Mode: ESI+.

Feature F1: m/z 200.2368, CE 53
strong (>30%): 57.0704 [C4H9+] 200.2378 [precursor]
medium (5-30%): 71.0858 [C5H11+] 91.9493
weak (<5%): 51.0343 55.0547 [C4H7+] 91.9545
Best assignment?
Composition C13H30N+; not identified further. Likely class: Organonitrogen compounds. Retention time: 3.9 min.

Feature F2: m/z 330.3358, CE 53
strong (>30%): 330.3374 [precursor]
medium (5-30%): 57.0704 [C4H9+] 70.0655 [C4H8N+] 88.0760 [C4H10NO+] 102.0917 [C5H12NO+] 106.0866 [C4H12NO2+] 312.3266 [C20H42NO+ loss of H2O]
weak (<5%): 55.0547 [C4H7+] 58.0656 [C3H8N+] 68.0499 [C4H6N+] 71.0858 [C5H11+] 85.1014 [C6H13+] 268.3016 [C18H38N+ loss of C2H6O2] 270.0602 286.3107 [C18H40NO+ loss of C2H4O]
Best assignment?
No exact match. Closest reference: Lauryldiethanolamine, CCCCCCCCCCCCN(CCO)CCO ([M+H]+ 274.2741), shifted by +56.0626 (+C4H8). (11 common, 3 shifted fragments) That gives C20H43NO2 ([M+H]+). Most simply C4H8 more (longer chain), position undetermined. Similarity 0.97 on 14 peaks. Retention time: 4.2 min.

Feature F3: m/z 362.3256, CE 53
strong (>30%): 70.0654 [C4H8N+] 256.2638 [C16H34NO+] 362.3274 [precursor]
medium (5-30%): 57.0703 [C4H9+] 58.0655 [C3H8N+] 88.0759 [C4H10NO+] 102.0917 [C5H12NO+] 300.2916 [C18H38NO2+ loss of C2H6O2]
weak (<5%): 58.9781 191.2406 239.0928 298.1940 309.2375
Identity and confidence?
Composition C20H44NO4+; not identified further. Likely class: Organonitrogen compounds. Retention time: 4.7 min.

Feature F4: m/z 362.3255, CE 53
strong (>30%): 70.0655 [C4H8N+] 300.2901 [C18H38NO2+ loss of C2H6O2] 362.3275 [precursor]
medium (5-30%): 57.0702 [C4H9+] 58.0656 [C3H8N+] 91.9475 91.9529 132.1022 [C6H14NO2+] 146.1180 [C7H16NO2+] 212.2390
weak (<5%): 55.9937 321.8616
Which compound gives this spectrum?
Composition C20H44NO4+; not identified further. Likely class: Organonitrogen compounds. Retention time: 4.3 min.

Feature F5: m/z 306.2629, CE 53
strong (>30%): 70.0654 [C4H8N+] 244.2279 [C14H30NO2+ loss of C2H6O2] 306.2651 [precursor]
medium (5-30%): 57.0704 [C4H9+] 65.9851 84.8679 86.0970 [C5H12N+] 91.9509 95.8629 132.1030 [C6H14NO2+] 146.1174 [C7H16NO2+] 291.9902
Identity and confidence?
Ion C16H36NO4+, likely [M+H]+ of C16H35NO4; structure open. Retention time: 4.7 min.
Candidates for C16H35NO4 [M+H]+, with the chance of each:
  2-[2-[2-(2-hydroxyethoxy)ethyl-octylamino]ethoxy]ethanol, CCCCCCCCN(CCOCCO)CCOCCO (0.48)
  other (0.52)

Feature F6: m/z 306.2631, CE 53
strong (>30%): 70.0655 [C4H8N+] 88.0761 [C4H10NO+] 200.2017 [C12H26NO+] 306.2648 [precursor]
medium (5-30%): 57.0703 [C4H9+] 102.0918 [C5H12NO+] 196.8968 216.7745 247.8626 300.7488 301.3529
Annotation?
Ion C16H36NO4+, likely [M+H]+ of C16H35NO4; structure open. Likely class: Organonitrogen compounds. Retention time: 5.1 min.

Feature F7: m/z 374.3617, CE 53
strong (>30%): 70.0655 [C4H8N+] 88.0759 [C4H10NO+] 312.3266 [C20H42NO+ loss of C2H6O2] 374.3640 [precursor]
medium (5-30%): 57.0704 [C4H9+] 58.0655 [C3H8N+] 71.0859 [C5H11+] 102.0916 [C5H12NO+]
weak (<5%): 55.0548 [C4H7+] 56.0500 68.0499 [C4H6N+] 80.8986 84.0811 [C5H10N+] 85.1017 [C6H13+] 91.9508 119.9891 299.9891
Annotation?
Composition C22H48NO3+; not identified further. Retention time: 4.1 min.

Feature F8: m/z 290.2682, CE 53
strong (>30%): 88.0760 [C4H10NO+] 242.2484 [C15H32NO+ loss of CH4O2] 290.2701 [precursor]
medium (5-30%): 56.0500 [C3H6N+] 57.0704 [C4H9+] 58.0657 [C3H8N+] 74.0604 [C3H8NO+] 118.0867 [C5H12NO2+]
Which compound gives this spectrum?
Composition C16H36NO3+; not identified further. Likely class: Organonitrogen compounds. Retention time: 4.9 min.

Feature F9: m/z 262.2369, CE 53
strong (>30%): 70.0655 [C4H8N+] 88.0761 [C4H10NO+] 200.2014 [C12H26NO+ loss of C2H6O2] 262.2384 [precursor]
medium (5-30%): 55.0422 57.0704 [C4H9+] 58.0655 [C3H8N+] 71.0856 [C5H11+] 91.9527 102.0918 [C5H12NO+] 151.0203
weak (<5%): 56.9238 98.0886
Identity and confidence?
Composition C14H32NO3+; not identified further. Likely class: Organonitrogen compounds. Retention time: 4.7 min.

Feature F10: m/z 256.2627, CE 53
strong (>30%): 70.0654 [C4H8N+] 256.2641 [precursor]
medium (5-30%): 57.0703 [C4H9+] 60.0811 [C3H10N+] 88.0760 [C4H10NO+] 102.0917 [C5H12NO+] 192.0506
What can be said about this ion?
Composition C16H34NO+; not identified further. Likely class: Organonitrogen compounds. Retention time: 4.4 min.

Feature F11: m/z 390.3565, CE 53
strong (>30%): 70.0654 [C4H8N+] 328.3217 [C20H42NO2+ loss of C2H6O2] 390.3588 [precursor]
medium (5-30%): 57.0704 [C4H9+] 58.0657 [C3H8N+] 86.0970 [C5H12N+] 91.9505 132.1022 [C6H14NO2+] 146.1182 [C7H16NO2+]
weak (<5%): 65.0897 71.0859 [C5H11+] 72.0810 [C4H10N+] 88.0759 [C4H10NO+] 240.2700 [C16H34N+] 284.2945
What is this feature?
Composition C22H48NO4+; not identified further. Likely class: Organonitrogen compounds. Retention time: 4.2 min.

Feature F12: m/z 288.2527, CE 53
strong (>30%): 57.0704 [C4H9+] 70.0656 [C4H8N+] 288.2541 [precursor]
medium (5-30%): 55.0548 [C4H7+] 57.8984 71.0496 [C4H7O+] 72.0799 138.8159 138.8427 270.2453
Best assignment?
Composition C16H34NO3+; not identified further. Retention time: 5.2 min.

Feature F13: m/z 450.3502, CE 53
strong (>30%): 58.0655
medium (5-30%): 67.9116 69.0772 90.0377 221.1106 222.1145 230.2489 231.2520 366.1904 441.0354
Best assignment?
Unknown. Retention time: 4.0 min.

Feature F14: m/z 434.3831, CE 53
strong (>30%): 70.0654 434.3852 [precursor]
medium (5-30%): 57.0703 [C4H9+] 91.9489 146.1177 178.9942 328.3211 [C20H42NO2+] 372.3471 [C22H46NO3+ loss of C2H6O2]
Best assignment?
Level 4: C24H52NO5+. Retention time: 4.6 min.

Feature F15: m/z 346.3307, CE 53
strong (>30%): 70.0654 [C4H8N+] 88.0760 [C4H10NO+] 284.2958 [C18H38NO+ loss of C2H6O2] 346.3323 [precursor]
medium (5-30%): 57.0704 [C4H9+] 58.0656 [C3H8N+] 71.0859 [C5H11+] 102.0916 [C5H12NO+]
weak (<5%): 69.9890 72.9520 91.9515 170.0198 227.0149 240.2668
What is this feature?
Composition C20H44NO3+; not identified further. Retention time: 4.2 min.

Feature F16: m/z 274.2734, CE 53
strong (>30%): 212.2378 [C14H30N+ loss of C2H6O2] 274.2746 [precursor]
medium (5-30%): 57.0703 [C4H9+] 58.0656 [C3H8N+] 71.0859 [C5H11+]
weak (<5%): 56.0106 85.1014 [C6H13+] 87.0175 101.0954 135.9688 229.2446 270.7597
Annotation?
Ion C16H36NO2+, likely [M+H]+ of C16H35NO2; structure open. Retention time: 4.2 min.
Candidates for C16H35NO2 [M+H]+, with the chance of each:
  2-[2-(dodecylamino)ethoxy]ethanol, CCCCCCCCCCCCNCCOCCO (0.08)
  Lauryldiethanolamine, CCCCCCCCCCCCN(CCO)CCO (0.05)
  other (0.87)

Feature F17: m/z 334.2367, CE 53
strong (>30%): 70.0655 [C4H8N+] 219.1752 [C15H23O+]
medium (5-30%): 55.0546 [C4H7+] 56.0499 [C3H6N+] 57.0704 [C4H9+] 79.0547 [C6H7+] 81.0701 [C6H9+] 88.0760 [C4H10NO+] 91.0547 [C7H7+] 93.0703 [C7H9+] 105.0701 [C8H9+] 116.0711 [C5H10NO2+] 119.0866 [C9H11+] 121.1016 [C9H13+] 133.1016 [C10H13+] 142.0782 203.1438 [C14H19O+] 242.2492
Which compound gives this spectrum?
Ion formula probably C20H32NO3+. Retention time: 4.9 min.

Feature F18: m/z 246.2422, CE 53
strong (>30%): 246.2435 [precursor]
medium (5-30%): 57.0704 [C4H9+] 70.0655 88.0760 102.0918 106.0867 228.2331 [C14H30NO+ loss of H2O]
weak (<5%): 55.0546 [C4H7+] 58.0656 68.0499 71.0858 [C5H11+] 85.1013 [C6H13+] 138.0261 184.2065 202.2170 [C12H28NO+ loss of C2H4O]
Best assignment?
Composition C14H32NO2+; not identified further. Retention time: 4.8 min.

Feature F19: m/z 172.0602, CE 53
strong (>30%): 84.0447 [C4H6NO+ loss of C3H4O3] 130.0500 [C5H8NO3+ loss of C2H2O]
medium (5-30%): 56.0499 [C3H6N+] 57.0531 65.0038 85.0481 102.0550 [C4H8NO2+ loss of C3H2O2] 102.8876 143.1703
weak (<5%): 65.0390 [C5H5+]
Annotation?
Composition C7H10NO4+; not identified further. Retention time: 5.3 min.

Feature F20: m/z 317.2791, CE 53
strong (>30%): 70.0653 [C4H8N+] 88.0396 [C3H6NO2+] 88.0759 [C4H10NO+] 256.2642 [C16H34NO+ loss of CH3NO2] 317.2812 [precursor]
medium (5-30%): 57.0704 [C4H9+] 58.0657 [C3H8N+] 96.1167 102.0918 [C5H12NO+] 306.1709
Best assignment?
Formula C17H36N2O3 ([M+H]+), rings plus double bonds: 1. No structure assigned. Retention time: 4.6 min.

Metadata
Organism: Rattus norvegicus
Instrument: Thermo Q Exactive Orbitrap
Time: 3 weeks treatment
Material: serum
Treatment: vehicle (saline)
Health: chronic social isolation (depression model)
Sample: group: Chronic social isolation; chromatography: HILIC; SeQuant ZIC-HILIC (150 x 2.1mm,5um)
Title: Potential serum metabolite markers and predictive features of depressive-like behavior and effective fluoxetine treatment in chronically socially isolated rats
